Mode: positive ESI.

{"Title": 1, "PrecursorMz": 422.1507, "PrecursorCharge": "1+", "peaks": [[245.1151, 194, "C13H18NaO3+"], [374.1844, 999, "C21H25N3NaO2+ loss of OS"], [375.1857, 152], [422.1503, 625, "C21H25N3NaO3S+ (precursor)"]]}
ID: Quetiapine Sulfoxide, [O-][S+]1c2ccccc2N=C(N2CCN(CCOCCO)CC2)c2ccccc21; C21H25N3O3S, [M+Na]+. No standard was run. Class: Benzothiazepines. Another ion of the same compound would help confirm this. It comes off at 4.0 min.

{"Title": 2, "PrecursorMz": 227.1641, "PrecursorCharge": "1+", "peaks": [[71.0494, 119, "C4H7O+"], [90.9766, 117], [105.9348, 106], [109.1011, 999, "C8H13+"], [123.0805, 258, "C8H11O+"], [127.1115, 312, "C8H15O+"], [128.9509, 224], [133.1013, 137, "C10H13+ loss of C3H10O3"], [135.9451, 105], [146.9613, 206], [149.1325, 144, "C11H17+ loss of C2H6O3"], [151.1119, 254, "C10H15O+ loss of C3H8O2"], [163.0022, 109], [163.9400, 557], [181.9506, 440], [186.9562, 163], [191.1424, 110, "C13H19O+ loss of 2 H2O"], [209.1525, 193, "C13H21O2+ loss of H2O"]]}
ID: Likely formula C13H22O3 ([M+H]+, ion C13H23O3+). It comes off at 4.0 min.
Chance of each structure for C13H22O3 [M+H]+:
- 14% 6,6-dimethyl-2,5,10-undecanetrione, CC(=O)CCCC(C)(C)C(=O)CCC(C)=O
- 86% none of these

{"Title": 3, "PrecursorMz": 205.1222, "PrecursorCharge": "1+", "peaks": [[55.0547, 27], [91.0541, 49, "C7H7+"], [105.0697, 37], [107.0491, 341, "C7H7O+ loss of C6H10O"], [117.0698, 224, "C9H9+ loss of C4H8O2"], [119.0855, 114, "C9H11+ loss of C4H6O2"], [131.0854, 41, "C10H11+ loss of C3H6O2"], [147.0802, 23], [159.1168, 734, "C12H15+ loss of CH2O2"], [160.1203, 36], [163.0753, 999, "C10H11O2+ loss of C3H6"], [164.0787, 46], [177.0909, 97, "C11H13O2+ loss of C2H4"], [205.1222, 115, "C13H17O2+ (precursor)"]]}
ID: Composition C13H17O2+; not identified further. It comes off at 4.6 min.

{"Title": 4, "PrecursorMz": 395.1328, "PrecursorCharge": "1+", "peaks": [[85.0283, 26], [117.0697, 45, "C9H9+"], [141.0182, 127, "C6H5O4+"], [145.1010, 146, "C11H13+"], [173.0960, 143, "C12H13O+"], [191.1065, 999, "C12H15O2+"], [192.1099, 70], [219.1015, 53, "C13H15O3+"]]}
ID: Composition C19H23O9+; not identified further. It comes off at 4.2 min.

{"Title": 5, "PrecursorMz": 402.2697, "PrecursorCharge": "1+", "peaks": [[57.0557, 23], [59.0496, 58, "C3H7O+"], [87.0439, 51, "C4H7O2+"], [89.0597, 999, "C4H9O2+"], [133.0859, 652, "C6H13O3+"], [177.1121, 139, "C8H17O4+"], [190.7798, 31], [375.2044, 29], [385.2436, 62, "C17H37O9+ loss of NH3"]]}
ID: Likely formula C17H36O9 ([M+NH4]+, ion C17H40NO9+). It comes off at 3.7 min.
Chance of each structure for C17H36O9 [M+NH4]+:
- 23% COCCOCCOCCOCCOCCOCCOCCOCCO
- 6% OCCOCCOCCOCCCOCCOCCOCCOCCO (in silico)
- 3% OCCOCCOCCCOCCOCCOCCOCCOCCO (in silico)
- 68% none of these

{"Title": 6, "PrecursorMz": 370.1217, "PrecursorCharge": "1+", "peaks": [[81.0701, 25], [83.0858, 26], [84.0809, 35], [89.0595, 31], [95.0855, 37], [135.1166, 47, "C10H15+"], [147.1169, 77, "C11H15+"], [161.1322, 33], [221.0868, 43], [221.1074, 999, "C15H13N2+"], [222.1108, 79], [247.1229, 29], [269.0733, 45, "C15H13N2OS+"], [322.1547, 410, "C19H20N3O2+ loss of OS"], [370.1221, 598, "C19H20N3O3S+ (precursor)"]]}
ID: Likely formula C19H19N3O3S ([M+H]+, ion C19H20N3O3S+). It comes off at 4.1 min.
Chance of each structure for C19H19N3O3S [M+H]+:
- 22% O=C(O)CN1CCN(C2=Nc3ccccc3S(=O)c3ccccc32)CC1 (in silico)
- 78% none of these

{"Title": 7, "PrecursorMz": 369.1444, "PrecursorCharge": "1+", "peaks": [[59.0496, 46, "C3H7O+"], [106.0651, 999, "C7H8N+"], [120.0807, 302, "C8H10N+"], [130.0652, 162, "C9H8N+"], [132.0807, 40, "C9H10N+"], [158.0598, 138, "C10H8NO+"], [166.0865, 48, "C9H12NO2+"], [172.0759, 49, "C11H10NO+"], [176.0705, 178, "C10H10NO2+"], [200.0706, 319, "C12H10NO2+"], [208.1120, 50, "C15H14N+"], [246.0771, 47, "C13H12NO4+"], [254.1176, 109, "C16H16NO2+"], [305.1276, 112, "C19H17N2O2+ loss of CH2O2 + H2O"], [309.1226, 53, "C18H17N2O3+ loss of C2H4O2"], [323.1387, 75, "C19H19N2O3+ loss of CH2O2"], [351.1335, 60, "C20H19N2O4+ loss of H2O"], [369.1443, 286, "C20H21N2O5+ (precursor)"]]}
ID: Likely formula C20H20N2O5 ([M+H]+, ion C20H21N2O5+). Class: Carboxylic acids and derivatives. It comes off at 4.8 min.
Chance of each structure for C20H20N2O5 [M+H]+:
- 13% O=C(O)CC(N=Cc1ccccc1)C(=O)NC(Cc1ccccc1)C(=O)O (in silico)
- 5% O=C(O)CC1NC(c2ccccc2)N(C(Cc2ccccc2)C(=O)O)C1=O (in silico)
- 82% none of these

{"Title": 8, "PrecursorMz": 239.0911, "PrecursorCharge": "1+", "peaks": [[147.0804, 25], [165.0546, 54, "C9H9O3+ loss of C3H6O2"], [175.0755, 24], [177.0911, 23], [179.0701, 889, "C10H11O3+ loss of C2H4O2"], [180.0737, 58], [193.0858, 999, "C11H13O3+ loss of CH2O2"], [194.0889, 65], [221.0808, 112, "C12H13O4+ loss of H2O"], [239.0911, 292, "C12H15O5+ (precursor)"]]}
ID: Likely formula C12H14O5 ([M+H]+, ion C12H15O5+). It comes off at 3.9 min.
Chance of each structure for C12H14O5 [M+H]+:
- 40% 3-carboxy-4-methyl-5-propylene-2-furanpropanoic acid, CC=Cc1oc(CCC(=O)O)c(C(=O)O)c1C
- 5% 3,4-dimethyl-5-carboxyethyl-2-furanacrylic acid, Cc1c(C=CC(=O)O)oc(CCC(=O)O)c1C
- 55% none of these

{"Title": 9, "PrecursorMz": 219.1015, "PrecursorCharge": "1+", "peaks": [[107.0489, 43, "C7H7O+"], [117.0698, 56, "C9H9+"], [119.0852, 19], [128.9503, 13], [145.1010, 410, "C11H13+ loss of C2H2O3"], [146.0725, 18], [155.0855, 215, "C12H11+ loss of CH2O2 + H2O"], [163.0752, 613, "C10H11O2+ loss of C3H4O"], [164.0790, 18], [173.0960, 632, "C12H13O+ loss of CH2O2"], [174.0993, 24], [176.9722, 20], [191.1064, 344, "C12H15O2+ loss of CO"], [192.1115, 14], [219.1016, 999, "C13H15O3+ (precursor)"]]}
ID: Composition C13H15O3+; not identified further. It comes off at 4.7 min.

{"Title": 10, "PrecursorMz": 191.1064, "PrecursorCharge": "1+", "peaks": [[91.0542, 57, "C7H7+"], [105.9628, 52], [107.0489, 136, "C7H7O+ loss of C5H8O"], [116.9659, 115], [117.0698, 538, "C9H9+ loss of C3H6O2"], [118.0777, 53], [119.0858, 68, "C9H11+ loss of C3H4O2"], [128.0186, 43], [130.0651, 106], [139.9817, 130], [145.1011, 999, "C11H13+ loss of CH2O2"], [146.1051, 41], [149.0231, 41], [163.0753, 333, "C10H11O2+ loss of C2H4"], [167.9768, 183], [191.1065, 381, "C12H15O2+ (precursor)"]]}
ID: Composition C12H15O2+; not identified further. Possibly formed in the source. It comes off at 4.7 min.

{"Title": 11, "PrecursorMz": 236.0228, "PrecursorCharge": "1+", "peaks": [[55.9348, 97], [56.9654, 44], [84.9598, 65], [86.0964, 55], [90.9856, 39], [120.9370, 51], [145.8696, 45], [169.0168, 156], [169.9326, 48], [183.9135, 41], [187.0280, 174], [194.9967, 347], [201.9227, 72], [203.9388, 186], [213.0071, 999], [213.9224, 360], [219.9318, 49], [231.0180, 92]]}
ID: Unknown. It comes off at 3.6 min.

{"Title": 12, "PrecursorMz": 416.2850, "PrecursorCharge": "1+", "peaks": [[59.0495, 128, "C3H7O+"], [87.0441, 43, "C4H7O2+"], [89.0597, 999, "C4H9O2+"], [103.0752, 55, "C5H11O2+"], [133.0859, 655, "C6H13O3+"], [140.0683, 25], [147.1013, 40, "C7H15O3+"], [151.0958, 37], [177.1127, 191, "C8H17O4+"], [191.1276, 53, "C9H19O4+"], [237.8492, 32], [306.9068, 27], [399.2600, 32]]}
ID: Likely formula C18H38O9 ([M+NH4]+, ion C18H42NO9+). It comes off at 4.0 min.
Chance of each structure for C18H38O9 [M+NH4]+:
- 13% CC(O)COC(C)COCCOCCOCCOCCOCCOCCO (in silico)
- 5% COCCOCCOCCOCCOCCOCCOCCOCCCO
- 5% COCCOCCOCCOCCOCCOCCOCCOCCOC
- 3% CC(CO)OCC(C)OCCOCCOCCOCCOCCOCCO (in silico)
- 74% none of these

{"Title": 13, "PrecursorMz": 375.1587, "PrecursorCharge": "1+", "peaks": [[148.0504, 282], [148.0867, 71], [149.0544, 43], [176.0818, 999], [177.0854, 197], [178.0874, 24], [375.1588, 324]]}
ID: Not annotated. It comes off at 4.3 min.

{"Title": 14, "PrecursorMz": 446.2955, "PrecursorCharge": "1+", "peaks": [[54.9774, 47], [80.9370, 52], [87.0440, 73, "C4H7O2+"], [89.0597, 999, "C4H9O2+"], [96.0447, 63], [101.1381, 56], [133.0859, 676, "C6H13O3+"], [177.1118, 111, "C8H17O4+"], [199.7932, 61], [212.7659, 61], [258.2277, 54], [301.8613, 70]]}
ID: Likely formula C19H40O10 ([M+NH4]+, ion C19H44NO10+). It comes off at 3.9 min.
Chance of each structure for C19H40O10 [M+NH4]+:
- 27% CC(O)COCCOCCOCCOCCOCCOCCOCCOCCO
- 9% CC(CO)OCCOCCOCCOCCOCCOCCOCCOCCO (in silico)
- 7% nonaethylene glycol monomethyl ether, COCCOCCOCCOCCOCCOCCOCCOCCOCCO
- 4% OCCCOCCOCCOCCOCCOCCOCCOCCOCCO (in silico)
- 53% none of these

{"Title": 15, "PrecursorMz": 356.1425, "PrecursorCharge": "1+", "peaks": [[50.0726, 29], [87.0441, 260, "C4H7O2+"], [89.0594, 30], [90.9768, 48], [94.8675, 33], [95.8677, 35], [114.0916, 34], [116.9504, 38], [138.9141, 32], [140.1562, 32], [220.0350, 42], [221.1073, 999, "C15H13N2+"], [269.0749, 72, "C15H13N2OS+ loss of C4H9NO"], [308.1441, 38], [308.1759, 316, "C19H22N3O+ loss of OS"], [356.1413, 374, "C19H22N3O2S+ (precursor)"]]}
ID: Likely formula C19H21N3O2S ([M+H]+, ion C19H22N3O2S+). It comes off at 3.9 min.
Chance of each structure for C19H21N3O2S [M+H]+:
- 22% O=S1c2ccccc2N=C(N2CCN(CCO)CC2)c2ccccc21 (in silico)
- 78% none of these

{"Title": 16, "PrecursorMz": 193.0858, "PrecursorCharge": "1+", "peaks": [[58.0655, 296], [107.0490, 24], [107.9597, 55], [128.0194, 47], [133.0650, 24], [135.0439, 999, "C8H7O2+ loss of C3H6O"], [151.0755, 159, "C9H11O2+ loss of C2H2O"], [165.0909, 169, "C10H13O2+ loss of CO"], [170.9730, 24], [193.0862, 42, "C11H13O3+ (precursor)"]]}
ID: Composition C11H13O3+; not identified further. It comes off at 4.8 min.
Chance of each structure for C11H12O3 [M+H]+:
- 23% Piperonyl acetone, CC(=O)CCc1ccc2c(c1)OCO2
- 14% Helional, CC(C=O)Cc1ccc2c(c1)OCO2
- 63% none of these

{"Title": 17, "PrecursorMz": 326.0950, "PrecursorCharge": "1+", "peaks": [[59.0495, 66, "C3H7O+"], [141.0817, 38], [191.1113, 39], [193.2335, 41], [195.0911, 156, "C13H11N2+"], [207.0923, 464, "C14H11N2+"], [221.1070, 165, "C15H13N2+"], [235.0863, 593, "C15H11N2O+ loss of C2H5NOS"], [250.1337, 226, "C16H16N3+ loss of CO2S"], [278.1279, 213, "C17H16N3O+ loss of OS"], [283.0530, 968, "C15H11N2O2S+ loss of C2H5N"], [298.1005, 77, "C16H16N3OS+ loss of CO"], [326.0953, 999, "C17H16N3O2S+ (precursor)"]]}
ID: Tentative composition C17H16N3O2S+. It comes off at 4.5 min.

{"Title": 18, "PrecursorMz": 430.1704, "PrecursorCharge": "1+", "peaks": [[141.0178, 57, "C6H5O4+"], [145.1010, 195, "C11H13+"], [163.0755, 49, "C10H11O2+"], [173.0959, 471, "C12H13O+"], [191.1065, 999, "C12H15O2+"], [192.1100, 71], [219.1015, 493, "C13H15O3+"], [220.1053, 46], [349.1299, 26], [377.1224, 92, "C19H21O8+ loss of 2 H2O + NH3"]]}
ID: Likely formula C19H24O10 ([M+NH4]+, ion C19H28NO10+). It comes off at 4.1 min.
Chance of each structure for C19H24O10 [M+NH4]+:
- 14% CC(Cc1ccc(C(C)C(=O)OC2OC(C(=O)O)C(O)C(O)C2O)cc1)C(=O)O
- 4% CC(Cc1ccc(C(C)C(=O)O)cc1)C(=O)OC1OC(C(=O)O)C(O)C(O)C1O (in silico)
- 82% none of these

{"Title": 19, "PrecursorMz": 251.1278, "PrecursorCharge": "1+", "peaks": [[50.8962, 27], [50.9523, 30], [97.0653, 38], [108.0412, 39], [109.1009, 57, "C8H13+"], [126.0455, 30], [127.0757, 37], [137.0598, 999, "C8H9O2+"], [165.8521, 31], [172.9100, 37], [175.0753, 37], [177.0912, 61, "C11H13O2+ loss of C3H6O2"], [189.0908, 203, "C12H13O2+ loss of C2H6O2"], [215.1074, 162, "C14H15O2+ loss of 2 H2O"], [233.1172, 249, "C14H17O3+ loss of H2O"], [251.1252, 44, "C14H19O4+ (precursor)"]]}
ID: Composition C14H19O4+; not identified further. It comes off at 4.8 min.

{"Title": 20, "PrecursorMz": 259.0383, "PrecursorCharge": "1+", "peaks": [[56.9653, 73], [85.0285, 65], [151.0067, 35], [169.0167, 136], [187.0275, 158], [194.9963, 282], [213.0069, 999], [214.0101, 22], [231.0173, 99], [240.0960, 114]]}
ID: Unknown. It comes off at 3.6 min.

{"Title": 21, "PrecursorMz": 386.2743, "PrecursorCharge": "1+", "peaks": [[54.0495, 36], [59.0496, 471, "C3H7O+"], [69.0397, 40], [89.0597, 999, "C4H9O2+"], [103.0753, 285, "C5H11O2+"], [109.0653, 50, "C7H9O+"], [133.0858, 555, "C6H13O3+"], [147.1017, 278, "C7H15O3+"], [191.1272, 116, "C9H19O4+"], [209.1375, 62, "C9H21O5+"], [232.9276, 238], [250.9374, 68], [362.3893, 64], [369.2478, 122, "C17H37O8+ loss of NH3"]]}
ID: Likely formula C17H36O8 ([M+NH4]+, ion C17H40NO8+). It comes off at 4.1 min.

{"Title": 22, "PrecursorMz": 558.2911, "PrecursorCharge": "1+", "peaks": [[141.0179, 98, "C6H5O4+"], [149.1325, 70, "C11H17+"], [224.1700, 46], [283.2060, 46, "C20H27O+"], [311.1982, 55], [329.2100, 509, "C21H29O3+"], [347.2211, 999, "C21H31O4+"], [348.2263, 79], [365.2316, 175, "C21H33O5+"], [502.8066, 55]]}
ID: Likely formula C27H40O11 ([M+NH4]+, ion C27H44NO11+). It comes off at 4.7 min.
Chance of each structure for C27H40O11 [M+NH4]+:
- 38% CC12CCC(OC3OC(C(=O)O)C(O)C(O)C3O)CC1CCC1C2C(=O)CC2(C)C1CCC2(O)C(=O)CO
- 21% CC12CCC(O)CC1CCC1C2C(=O)CC2(C)C1CCC2(O)C(=O)COC1OC(C(=O)O)C(O)C(O)C1O
- 4% Tetrahydroaldosterone-3-glucuronide, CC12CCC(OC3OC(C(=O)O)C(O)C(O)C3O)CC1CCC1C2C2CC3(C(O)O2)C(C(=O)CO)CCC13
- 37% none of these

{"Title": 23, "PrecursorMz": 560.3060, "PrecursorCharge": "1+", "peaks": [[141.0181, 134, "C6H5O4+"], [149.1322, 33], [185.0965, 33], [251.1783, 32], [253.1946, 224, "C19H25+"], [255.2112, 32], [265.1927, 35], [271.2047, 243, "C19H27O+"], [272.2089, 36], [277.1945, 58, "C21H25+"], [283.2057, 131, "C20H27O+"], [295.2048, 324, "C21H27O+"], [301.2152, 197, "C20H29O2+"], [313.2152, 580], [314.2180, 47], [331.2263, 999, "C21H31O3+"], [332.2292, 127], [349.2383, 113, "C21H33O4+"]]}
ID: Likely formula C27H42O11 ([M+NH4]+, ion C27H46NO11+). Class: Steroids and steroid derivatives. It comes off at 4.6 min.
Chance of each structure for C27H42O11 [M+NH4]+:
- 12% CC12CCC(OC3OC(C(=O)O)C(O)C(O)C3O)CC1CCC1C2C(O)CC2(C)C1CCC2(O)C(=O)CO
- 9% Cortolone-3-glucuronide, CC12CC(OC3OC(C(=O)O)C(O)C(O)C3O)CCC1CCC1C2C(=O)CC2(C)C1CCC2(O)C(O)CO
- 79% none of these

{"Title": 24, "PrecursorMz": 211.1800, "PrecursorCharge": "1+", "peaks": [[60.9523, 43], [69.0700, 54, "C5H9+"], [80.9480, 238], [84.9598, 58], [86.0965, 783, "C5H12N+"], [88.9526, 110], [91.0538, 69, "C7H7+"], [106.9639, 62], [125.0956, 61, "C8H13O+ loss of C4H10N2"], [147.9892, 75], [155.1164, 62], [211.1803, 999, "C12H23N2O+ (precursor)"]]}
ID: Composition C12H23N2O+; not identified further. It comes off at 3.8 min.

{"Title": 25, "PrecursorMz": 304.1534, "PrecursorCharge": "1+", "peaks": [[82.0652, 120, "C5H8N+"], [85.0285, 43], [105.0334, 82, "C7H5O+ benzoyl"], [108.0808, 29, "C7H10N+"], [119.0489, 29, "C8H7O+"], [122.0963, 20, "C8H12N+"], [150.0912, 63, "C9H12NO+"], [182.1175, 999, "C10H16NO2+ (*C1CC2CCC(C1C(=O)OC)N2C)"], [183.1205, 44], [304.1535, 582, "C17H22NO4+ (precursor)"]]}
ID: C17H21NO4, seen as [M+H]+. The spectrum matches Cocaine, COC(=O)C1C(OC(=O)c2ccccc2)CC2CCC1N2C (MSI level 2). It comes off at 3.8 min.

{"Title": 26, "PrecursorMz": 364.1964, "PrecursorCharge": "1+", "peaks": [[76.0302, 63], [81.0697, 72, "C6H9+"], [85.0284, 58, "C4H5O2+"], [93.0698, 114, "C7H9+"], [107.0856, 477, "C8H11+"], [123.0801, 67, "C8H11O+"], [135.1168, 999, "C10H15+"], [141.0181, 126, "C6H5O4+"], [153.1272, 689, "C10H17O+"], [159.0285, 66, "C6H7O5+"], [159.1161, 121], [201.0073, 67], [306.3571, 70]]}
ID: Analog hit: 2-(hydroxymethyl)-6-(6-hydroxy-6-methyl-3-propan-2-ylcyclohex-3-en-1-yl)oxyoxane-3,4,5-triol | CC(C)C1=CCC(C)(O)C(OC2OC(CO)C(O)C(O)C2O)C1 | [M+NH4]+ | delta +13.9793 | +O -H2. So [M+NH4]+ of C16H26O8. Most simply CH2 oxidized to a carbonyl, position undetermined. Treat the relationship as a lead only. It comes off at 4.2 min.

{"Title": 27, "PrecursorMz": 468.1100, "PrecursorCharge": "1+", "peaks": [[129.1020, 29], [136.0760, 32], [148.0504, 192, "C7H6N3O+"], [148.0869, 27], [157.9669, 21], [176.0817, 999, "C9H10N3O+"], [178.2001, 20], [184.1622, 20], [275.8911, 23], [329.9231, 25], [388.1531, 834, "C19H23ClN5O2+ loss of SO3"], [389.1570, 113], [468.1107, 215, "C19H23ClN5O5S+ (precursor)"]]}
ID: Likely formula C19H22ClN5O5S ([M+H]+, ion C19H23ClN5O5S+). It comes off at 3.4 min.
Chance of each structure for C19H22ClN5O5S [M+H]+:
- 14% O=c1n(CCCN2CCN(c3ccc(OS(=O)(=O)O)c(Cl)c3)CC2)nc2ccccn12 (in silico)
- 8% O=c1n(CCCN2CCN(c3ccc(Cl)c(OS(=O)(=O)O)c3)CC2)nc2ccccn12 (in silico)
- 78% none of these

{"Title": 28, "PrecursorMz": 560.2062, "PrecursorCharge": "1+", "peaks": [[61.9789, 50], [86.8801, 53], [221.1074, 73, "C15H13N2+"], [253.0790, 999, "C15H13N2S+"], [254.0814, 105], [332.7597, 59], [344.0421, 55, "C13H14NO8S+"], [384.1738, 820, "C21H26N3O2S+"]]}
ID: Likely formula C27H33N3O8S ([M+H]+, ion C27H34N3O8S+). It comes off at 4.2 min.
Chance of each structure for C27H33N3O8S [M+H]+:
- 22% O=C(O)C1OC(OCCOCCN2CCN(C3=Nc4ccccc4Sc4ccccc43)CC2)C(O)C(O)C1O (in silico)
- 3% O=COC1OC(OCCOCCN2CCN(C3=Nc4ccccc4Sc4ccccc43)CC2)C(O)C(O)C1O
- 75% none of these

{"Title": 29, "PrecursorMz": 458.2014, "PrecursorCharge": "1+", "peaks": [[87.0442, 387, "C4H7O2+"], [89.0595, 60, "C4H9O2+"], [141.0182, 58, "C6H5O4+"], [151.0756, 999, "C9H11O2+"], [247.1333, 312, "C15H19O3+"], [254.1745, 59, "C14H24NO3+"], [265.1434, 205, "C15H21O4+"], [324.9676, 65]]}
ID: Likely formula C21H28O10 ([M+NH4]+, ion C21H32NO10+). Class: Organooxygen compounds. It comes off at 4.4 min.
Chance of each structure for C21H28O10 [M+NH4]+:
- 36% gamma-CEHC glucuronide, Cc1c(OC2OC(C(=O)O)C(O)C(O)C2O)cc2c(c1C)OC(C)(CCC(=O)O)CC2
- 4% Cc1c(O)cc2c(c1C)OC(C)(CCC(=O)OC1OC(C(=O)O)C(O)C(O)C1O)CC2 (in silico)
- 60% none of these

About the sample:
Source: Homo sapiens
MS platform: Q Exactive
Sample: extract: 80% ethanol; method: Kinetex 1.3 um C18; dose: dilution factor 1; material: serum (NIST SRM 1950)
Dataset: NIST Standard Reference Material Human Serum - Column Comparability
